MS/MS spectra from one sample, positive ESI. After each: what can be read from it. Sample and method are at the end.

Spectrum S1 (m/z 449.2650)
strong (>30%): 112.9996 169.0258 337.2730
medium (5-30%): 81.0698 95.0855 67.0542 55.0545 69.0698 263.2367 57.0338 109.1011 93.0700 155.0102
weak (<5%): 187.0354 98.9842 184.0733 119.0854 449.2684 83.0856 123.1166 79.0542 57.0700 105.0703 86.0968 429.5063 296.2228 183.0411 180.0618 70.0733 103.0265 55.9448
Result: Ion C22H42O7P+, likely [M+H]+ of C22H41O7P; structure open. Estimated probability 0.93. RT = 4.4 min.
Structure candidates for C22H41O7P [M+H]+, most likely first: 0.51 CCCCCC=CCC=CCCCCCCCC(=O)OCC(O)COP(=O)(O)OC | 0.04 CCCCCC=CCC=CCCCCCCCC(=O)OC(CO)COP(=O)(O)OC (in silico) | 0.45 none of these
Fragment ions: m/z 449.2684 C22H42O7P+ precursor | m/z 337.2730 C21H37O3+ | m/z 263.2367 C18H31O+ | m/z 187.0354 C4H12O6P+ | m/z 169.0258 C4H10O5P+ | m/z 155.0102 C3H8O5P+ | m/z 119.0854 C9H11+ | m/z 112.9996 CH6O4P+ | m/z 109.1011 C8H13+ | m/z 98.9842 H4O4P+ | m/z 95.0855 C7H11+ | m/z 93.0700 C7H9+ | m/z 81.0698 C6H9+ | m/z 69.0698 C5H9+ | m/z 67.0542 C5H7+ | m/z 57.0338 C3H5O+ | m/z 55.0545 C4H7+

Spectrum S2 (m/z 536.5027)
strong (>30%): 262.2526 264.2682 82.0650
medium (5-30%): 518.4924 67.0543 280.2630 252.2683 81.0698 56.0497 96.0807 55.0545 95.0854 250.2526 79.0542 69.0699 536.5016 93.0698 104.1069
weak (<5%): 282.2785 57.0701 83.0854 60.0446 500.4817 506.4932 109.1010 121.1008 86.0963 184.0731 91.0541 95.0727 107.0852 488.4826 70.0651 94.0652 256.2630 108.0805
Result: ceramide; Cer 34:2;O2; C34H65NO3; [M+H]+. Only the total of carbons and double bonds is known. RT = 3.8 min.
Fragment ions: m/z 536.5016 C34H66NO3+ precursor | m/z 518.4924 C34H64NO2+ loss of H2O | m/z 282.2785 C18H36NO+ | m/z 280.2630 C18H34NO+ | m/z 264.2682 C18H34N+ | m/z 262.2526 C18H32N+ | m/z 252.2683 C17H34N+ | m/z 250.2526 C17H32N+ | m/z 96.0807 C6H10N+ | m/z 95.0854 C7H11+ | m/z 93.0698 C7H9+ | m/z 82.0650 C5H8N+ | m/z 81.0698 C6H9+ | m/z 79.0542 C6H7+ | m/z 69.0699 C5H9+ | m/z 67.0543 C5H7+ | m/z 56.0497 C3H6N+ | m/z 55.0545 C4H7+

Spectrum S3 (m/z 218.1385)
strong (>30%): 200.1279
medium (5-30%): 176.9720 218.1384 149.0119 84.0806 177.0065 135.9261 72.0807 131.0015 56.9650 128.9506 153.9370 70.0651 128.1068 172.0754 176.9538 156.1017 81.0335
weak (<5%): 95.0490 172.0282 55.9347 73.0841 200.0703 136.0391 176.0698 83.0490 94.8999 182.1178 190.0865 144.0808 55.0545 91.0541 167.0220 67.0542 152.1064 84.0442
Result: The ion is C10H20NO4+. Estimated probability 0.94. RT = 6.0 min.
Fragment ions: m/z 218.1384 C10H20NO4+ precursor | m/z 200.1279 C10H18NO3+ loss of H2O | m/z 156.1017 C8H14NO2+ loss of C2H6O2 | m/z 128.1068 C7H14NO+ loss of C3H6O3 | m/z 95.0490 C6H7O+ | m/z 84.0806 C5H10N+ | m/z 81.0335 C5H5O+ | m/z 72.0807 C4H10N+ | m/z 70.0651 C4H8N+

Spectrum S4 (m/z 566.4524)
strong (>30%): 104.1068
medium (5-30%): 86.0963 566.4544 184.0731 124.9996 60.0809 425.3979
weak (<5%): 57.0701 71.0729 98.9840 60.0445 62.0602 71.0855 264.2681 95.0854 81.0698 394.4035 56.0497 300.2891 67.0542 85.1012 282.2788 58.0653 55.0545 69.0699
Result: Ion C30H65NO6P+, likely [M+H]+ of C30H64NO6P; structure open. Estimated probability 0.93. RT = 3.8 min.
Fragment ions: m/z 566.4544 C30H65NO6P+ precursor | m/z 425.3979 C27H53O3+ | m/z 184.0731 C5H15NO4P+ | m/z 124.9996 C2H6O4P+ | m/z 104.1068 C5H14NO+ | m/z 98.9840 H4O4P+ | m/z 86.0963 C5H12N+ | m/z 60.0809 C3H10N+ | m/z 57.0701 C4H9+

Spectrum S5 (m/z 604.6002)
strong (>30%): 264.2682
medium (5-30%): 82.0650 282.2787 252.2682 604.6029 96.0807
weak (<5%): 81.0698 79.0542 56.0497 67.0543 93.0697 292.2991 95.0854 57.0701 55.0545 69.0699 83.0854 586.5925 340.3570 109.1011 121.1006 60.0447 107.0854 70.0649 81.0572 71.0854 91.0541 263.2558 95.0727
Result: Cer 18:1;O2/22:0, C40H79NO3, [M+H-H2O]+; ceramide by its class-specific fragments. Double-bond positions are not determined. RT = 5.1 min.
Fragment ions: m/z 604.6029 C40H78NO2+ precursor | m/z 282.2787 C18H36NO+ | m/z 264.2682 C18H34N+ | m/z 252.2682 C17H34N+ | m/z 96.0807 C6H10N+ | m/z 93.0697 C7H9+ | m/z 82.0650 C5H8N+ | m/z 81.0698 C6H9+ | m/z 79.0542 C6H7+ | m/z 67.0543 C5H7+ | m/z 56.0497 C3H6N+

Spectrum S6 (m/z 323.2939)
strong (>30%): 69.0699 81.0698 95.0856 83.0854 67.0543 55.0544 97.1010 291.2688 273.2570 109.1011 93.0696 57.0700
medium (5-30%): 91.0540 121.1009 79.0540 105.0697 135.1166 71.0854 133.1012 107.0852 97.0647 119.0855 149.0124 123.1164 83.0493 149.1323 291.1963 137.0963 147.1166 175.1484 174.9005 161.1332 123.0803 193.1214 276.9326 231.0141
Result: The ion is C21H39O2+. Estimated probability 1.00. RT = 6.8 min.
Fragment ions: m/z 291.2688 C20H35O+ loss of CH4O | m/z 273.2570 C20H33+ loss of CH6O2 | m/z 175.1484 C13H19+ | m/z 161.1332 C12H17+ | m/z 149.1323 C11H17+ | m/z 147.1166 C11H15+ | m/z 137.0963 C9H13O+ | m/z 135.1166 C10H15+ | m/z 133.1012 C10H13+ | m/z 123.1164 C9H15+ | m/z 123.0803 C8H11O+ | m/z 121.1009 C9H13+ | m/z 119.0855 C9H11+ | m/z 109.1011 C8H13+ | m/z 107.0852 C8H11+ | m/z 105.0697 C8H9+ | m/z 97.1010 C7H13+ | m/z 97.0647 C6H9O+ | m/z 95.0856 C7H11+ | m/z 93.0696 C7H9+ | m/z 91.0540 C7H7+ | m/z 83.0854 C6H11+ | m/z 83.0493 C5H7O+ | m/z 81.0698 C6H9+ | m/z 79.0540 C6H7+ | m/z 71.0854 C5H11+ | m/z 69.0699 C5H9+ | m/z 67.0543 C5H7+ | m/z 57.0700 C4H9+ | m/z 55.0544 C4H7+

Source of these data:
Sample origin: Mus musculus
MS platform: Q Exactive
Run details: method: C8 reverse phase, positive ESI, Q Exactive Plus, ddMS2; material: stomach tissue; health: Chagas disease (infected); stomach position: left; time: 12 days
Dataset: Mice GIMap Stomach Positive
